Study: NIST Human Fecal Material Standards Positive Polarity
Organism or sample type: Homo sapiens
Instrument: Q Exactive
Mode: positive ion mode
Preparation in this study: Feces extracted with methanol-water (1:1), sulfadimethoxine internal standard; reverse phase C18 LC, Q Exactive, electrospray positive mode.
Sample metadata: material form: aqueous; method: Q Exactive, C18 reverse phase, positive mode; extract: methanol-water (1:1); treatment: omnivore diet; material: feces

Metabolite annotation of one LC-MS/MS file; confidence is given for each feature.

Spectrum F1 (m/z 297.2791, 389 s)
55.055 11 C4H7+
57.070 47 C4H9+
67.055 25 C5H7+
69.070 25 C5H9+
71.050 10 C4H7O+
71.086 26 C5H11+
79.055 11 C6H7+
81.070 33 C6H9+
83.086 26 C6H11+
85.101 13 C6H13+
87.044 35 C4H7O2+
90.977 15
93.070 14 C7H9+
95.086 30 C7H11+
97.065 9 C6H9O+
97.101 22 C7H13+
107.086 16 C8H11+
109.102 19 C8H13+
111.117 7 C8H15+
121.102 25 C9H13+
123.117 9 C9H15+
135.117 20 C10H15+
256.264 18
263.237 6 C18H31O+ (loss of CH6O)
279.234 7
279.269 29 C19H35O+ (loss of H2O)
280.272 7
297.279 100 precursor
Annotation?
The ion is C19H37O2+. Estimated probability 1.00.

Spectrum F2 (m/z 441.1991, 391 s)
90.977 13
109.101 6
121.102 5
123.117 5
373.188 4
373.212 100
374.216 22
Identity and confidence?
No annotation.

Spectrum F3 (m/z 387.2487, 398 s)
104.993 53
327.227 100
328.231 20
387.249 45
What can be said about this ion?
Unassigned.

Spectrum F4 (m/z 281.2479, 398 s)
55.055 39 C4H7+
57.070 41 C4H9+
67.055 24 C5H7+
69.070 100 C5H9+
71.086 28 C5H11+
81.070 61 C6H9+
83.086 87 C6H11+
93.070 22 C7H9+
95.086 57 C7H11+
97.065 14 C6H9O+
97.101 98 C7H13+
105.070 12 C8H9+
107.086 23 C8H11+
109.102 39 C8H13+
111.117 39 C8H15+
119.086 22 C9H11+
121.102 26 C9H13+
123.117 21 C9H15+
133.102 28 C10H13+
135.117 23 C10H15+
147.117 24 C11H15+
149.133 21 C11H17+
161.133 23
163.148 19 C12H19+
165.128 13 C11H17O+
175.149 19
245.227 46 C18H29+ (loss of 2 H2O)
263.237 32 C18H31O+ (loss of H2O)
What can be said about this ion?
The ion is C18H33O2+. Estimated probability 1.00.

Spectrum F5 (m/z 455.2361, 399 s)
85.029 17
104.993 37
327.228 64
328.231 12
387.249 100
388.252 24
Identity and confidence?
Unknown.

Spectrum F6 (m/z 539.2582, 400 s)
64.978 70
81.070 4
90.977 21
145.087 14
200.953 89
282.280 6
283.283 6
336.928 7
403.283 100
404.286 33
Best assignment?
No annotation.

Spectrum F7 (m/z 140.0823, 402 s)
57.045 5 C2H5N2+ (loss of C4H5NO)
58.029 10 C2H4NO+ (loss of C4H6N2)
59.061 7 C2H7N2+ (loss of C4H3NO)
70.066 4 C4H8N+ (loss of C2H2N2O)
71.061 4 C3H7N2+ (loss of C3H3NO)
74.097 20
81.045 5 C4H5N2+ (loss of C2H5NO)
97.076 7 C5H9N2+ (loss of HNCO)
98.071 100 C4H8N3+ (loss of C2H2O)
99.056 21 C4H7N2O+ (loss of C2H3N)
99.075 5
113.964 12
116.972 5
122.072 43 C6H8N3+ (loss of H2O)
140.082 53 precursor
Annotation?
Ion C6H10N3O+, likely [M+H]+ of C6H9N3O; structure open. Estimated probability 0.83.

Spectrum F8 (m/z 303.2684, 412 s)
55.055 6 C4H7+
63.979 6
67.055 27 C5H7+
69.070 19 C5H9+
79.055 15 C6H7+
80.050 22
81.034 35 C5H5O+
81.070 16 C6H9+
83.086 14 C6H11+
90.977 49
91.054 29 C7H7+
93.070 15 C7H9+
95.049 100 C6H7O+
95.086 14 C7H11+
96.053 7
107.049 7 C7H7O+
108.912 6
111.092 7
119.086 10 C9H11+
121.065 7 C8H9O+
121.102 9 C9H13+
123.081 8 C8H11O+
131.086 8 C10H11+
212.238 9
303.270 16 precursor
Annotation?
The ion is C21H35O+. Estimated probability 0.96.
Ranked candidates for C21H34O [M+H]+: 2-[(8Z,11Z)-heptadeca-8,11-dienyl]furan, CCCCCC=CCC=CCCCCCCCc1ccco1 (25%) | 3-[(3E,7E)-4,8-dimethylpentadeca-3,7-dienyl]furan, CCCCCCCC(C)=CCCC(C)=CCCc1ccoc1 (4%) | none of these (71%)

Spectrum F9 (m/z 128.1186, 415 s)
58.066 6 C3H8N+ (loss of C3H6N2)
59.061 22 C2H7N2+ (loss of C4H7N)
60.045 10
70.066 47 C4H8N+ (loss of C2H6N2)
82.065 12 C5H8N+ (loss of CH6N2)
83.061 10 C4H7N2+ (loss of C2H7N)
84.045 8
84.081 8 C5H10N+ (loss of CH4N2)
85.076 34 C4H9N2+ (loss of C2H5N)
86.060 7
111.092 100 C6H11N2+ (loss of NH3)
112.096 7
128.119 13 precursor
What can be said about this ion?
The ion is C6H14N3+. Estimated probability 1.00.
Ranked candidates for C6H13N3 [M+H]+: 2-(2-methyl-4,5-dihydroimidazol-1-yl)ethanamine, CC1=NCCN1CCN (10%) | none of these (90%)

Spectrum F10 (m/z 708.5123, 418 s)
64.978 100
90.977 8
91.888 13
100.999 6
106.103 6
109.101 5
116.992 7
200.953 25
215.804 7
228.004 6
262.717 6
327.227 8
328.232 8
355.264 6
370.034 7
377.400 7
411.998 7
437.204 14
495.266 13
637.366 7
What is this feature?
Unknown.

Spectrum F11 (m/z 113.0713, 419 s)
54.034 9 C3H4N+ (loss of C2H5NO)
56.050 4 C3H6N+ (loss of C2H3NO)
58.066 4 C3H8N+ (loss of C2HNO)
68.050 4 C4H6N+ (loss of CH3NO)
70.066 21 C4H8N+ (loss of HNCO)
71.061 9 C3H7N2+ (loss of C2H2O)
72.081 8
83.061 100 C4H7N2+ (loss of CH2O)
84.064 5
85.076 7 C4H9N2+ (loss of CO)
95.061 11 C5H7N2+ (loss of H2O)
96.081 17
97.076 8
113.071 19 precursor
Identity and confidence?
The ion is C5H9N2O+. Estimated probability 1.00.

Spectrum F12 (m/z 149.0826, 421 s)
67.030 100 C3H3N2+ (loss of C4H6N2)
107.061 5 C6H7N2+ (loss of CH2N2)
108.068 8
109.076 5 C6H9N2+ (loss of CN2)
149.083 13 precursor
Annotation?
The ion is C7H9N4+. Estimated probability 1.00.

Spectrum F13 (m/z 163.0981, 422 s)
54.034 37 C3H4N+
59.061 4 C2H7N2+
80.037 5
81.045 40 C4H5N2+ (loss of C4H6N2)
82.053 42
83.061 12 C4H7N2+ (loss of C4H4N2)
95.060 12 C5H7N2+ (loss of C3H4N2)
97.076 9 C5H9N2+ (loss of C3H2N2)
107.061 20 C6H7N2+ (loss of C2H4N2)
121.064 11 C6H7N3+•
122.072 100 C6H8N3+ (loss of C2H3N)
123.067 8 C5H7N4+ (loss of C3H4)
123.075 8
123.079 52 C6H9N3+•
124.083 4
124.087 23 C6H10N3+ (loss of C2HN)
136.087 30 C7H10N3+ (loss of HCN)
140.082 12
148.087 17
163.098 67 precursor
Annotation?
The ion is C8H11N4+. Estimated probability 1.00.

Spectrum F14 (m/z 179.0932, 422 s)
95.061 21 C5H7N2+ (loss of C3H4N2O)
97.076 5 C5H9N2+ (loss of C3H2N2O)
120.056 4 C6H6N3+ (loss of C2H5NO)
136.087 7 C7H10N3+ (loss of HNCO)
137.083 100 C6H9N4+ (loss of C2H2O)
138.086 8
138.103 7
139.098 6
161.082 6 C8H9N4+ (loss of H2O)
179.093 17 precursor
What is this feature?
The ion is C8H11N4O+. Estimated probability 0.96.

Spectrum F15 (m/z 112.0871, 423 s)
54.034 7 C3H4N+ (loss of C2H6N2)
68.050 5 C4H6N+ (loss of CH4N2)
69.045 3 C3H5N2+ (loss of C2H5N)
70.066 24 C4H8N+ (loss of CH2N2)
71.061 9 C3H7N2+ (loss of C2H3N)
83.061 66 C4H7N2+ (loss of CH3N)
85.076 6 C4H9N2+ (loss of HCN)
95.061 11 C5H7N2+ (loss of NH3)
96.081 10
112.087 100 precursor
What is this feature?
The ion is C5H10N3+. Estimated probability 1.00.

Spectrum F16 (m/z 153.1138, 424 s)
56.050 6 C3H6N+ (loss of C4H7N3)
59.061 6 C2H7N2+ (loss of C5H6N2)
68.050 7 C4H6N+ (loss of C3H7N3)
69.045 6 C3H5N2+ (loss of C4H8N2)
70.066 23 C4H8N+ (loss of C3H5N3)
71.061 10 C3H7N2+ (loss of C4H6N2)
72.081 12 C4H10N+ (loss of C3H3N3)
83.061 5 C4H7N2+ (loss of C3H6N2)
85.076 16 C4H9N2+ (loss of C3H4N2)
95.061 23 C5H7N2+ (loss of C2H6N2)
97.076 7 C5H9N2+ (loss of C2H4N2)
98.072 5 C4H8N3+ (loss of C3H5N)
109.076 10 C6H9N2+ (loss of CH4N2)
110.072 48 C5H8N3+ (loss of C2H5N)
111.079 75
111.092 38 C6H11N2+ (loss of CH2N2)
112.087 100 C5H10N3+ (loss of C2H3N)
113.071 5
113.091 4
113.108 8 C6H13N2+ (loss of CN2)
114.103 10 C5H12N3+ (loss of C2HN)
124.087 5 C6H10N3+ (loss of CH3N)
126.103 9 C6H12N3+ (loss of HCN)
135.092 4
136.087 27 C7H10N3+ (loss of NH3)
137.108 6
153.114 90 precursor
Identity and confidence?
The ion is C7H13N4+. Estimated probability 1.00.

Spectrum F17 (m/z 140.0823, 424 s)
56.050 4 C3H6N+ (loss of C3H4N2O)
57.045 5 C2H5N2+ (loss of C4H5NO)
58.029 10 C2H4NO+ (loss of C4H6N2)
59.061 7 C2H7N2+ (loss of C4H3NO)
74.097 42
81.045 5 C4H5N2+ (loss of C2H5NO)
95.061 8 C5H7N2+ (loss of CH3NO)
97.076 5 C5H9N2+ (loss of HNCO)
98.071 100 C4H8N3+ (loss of C2H2O)
99.055 18 C4H7N2O+ (loss of C2H3N)
99.075 6
99.092 5
100.051 5 C3H6N3O+ (loss of C3H4)
100.087 4
122.072 45 C6H8N3+ (loss of H2O)
140.082 39 precursor
Which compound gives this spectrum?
Ion C6H10N3O+, likely [M+H]+ of C6H9N3O; structure open. Estimated probability 0.90.

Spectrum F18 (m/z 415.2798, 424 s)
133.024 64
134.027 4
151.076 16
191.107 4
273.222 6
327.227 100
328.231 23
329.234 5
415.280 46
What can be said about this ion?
No confident match or formula.

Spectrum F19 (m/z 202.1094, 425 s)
79.029 8 C4H3N2+
93.045 8 C5H5N2+
119.061 5 C7H7N2+ (loss of C3H5N3)
120.056 12 C6H6N3+ (loss of C4H6N2)
161.082 100 C8H9N4+ (loss of C2H3N)
162.079 5 C7H8N5+ (loss of C3H4)
162.086 9
163.098 5 C8H11N4+ (loss of C2HN)
175.099 4 C9H11N4+ (loss of HCN)
179.093 11
202.109 26 precursor
Identity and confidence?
The ion is C10H12N5+. Estimated probability 0.99.

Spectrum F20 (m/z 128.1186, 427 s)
58.066 5 C3H8N+ (loss of C3H6N2)
59.061 27 C2H7N2+ (loss of C4H7N)
60.045 16
70.066 48 C4H8N+ (loss of C2H6N2)
83.061 10 C4H7N2+ (loss of C2H7N)
85.076 30 C4H9N2+ (loss of C2H5N)
111.092 100 C6H11N2+ (loss of NH3)
112.095 7
128.119 18 precursor
Identity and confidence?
The ion is C6H14N3+. Estimated probability 1.00.
Ranked candidates for C6H13N3 [M+H]+: 2-(2-methyl-4,5-dihydroimidazol-1-yl)ethanamine, CC1=NCCN1CCN (10%) | none of these (90%)

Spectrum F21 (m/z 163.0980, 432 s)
54.034 33 C3H4N+
81.045 34 C4H5N2+ (loss of C4H6N2)
82.053 48
83.061 7 C4H7N2+ (loss of C4H4N2)
95.061 8 C5H7N2+ (loss of C3H4N2)
97.076 9 C5H9N2+ (loss of C3H2N2)
107.061 8 C6H7N2+ (loss of C2H4N2)
121.064 11 C6H7N3+•
122.072 100 C6H8N3+ (loss of C2H3N)
123.079 53 C6H9N3+•
124.087 12 C6H10N3+ (loss of C2HN)
136.087 29 C7H10N3+ (loss of HCN)
140.082 12
148.087 12
163.098 68 precursor
What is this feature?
The ion is C8H11N4+. Estimated probability 1.00.

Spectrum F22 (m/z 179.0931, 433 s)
68.050 5 C4H6N+
95.061 21 C5H7N2+ (loss of C3H4N2O)
110.072 5 C5H8N3+ (loss of C3H3NO)
120.056 5 C6H6N3+ (loss of C2H5NO)
136.087 5 C7H10N3+ (loss of HNCO)
137.083 100 C6H9N4+ (loss of C2H2O)
138.086 8
138.103 4
161.082 6 C8H9N4+ (loss of H2O)
179.093 16 precursor
Identity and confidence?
The ion is C8H11N4O+. Estimated probability 0.96.
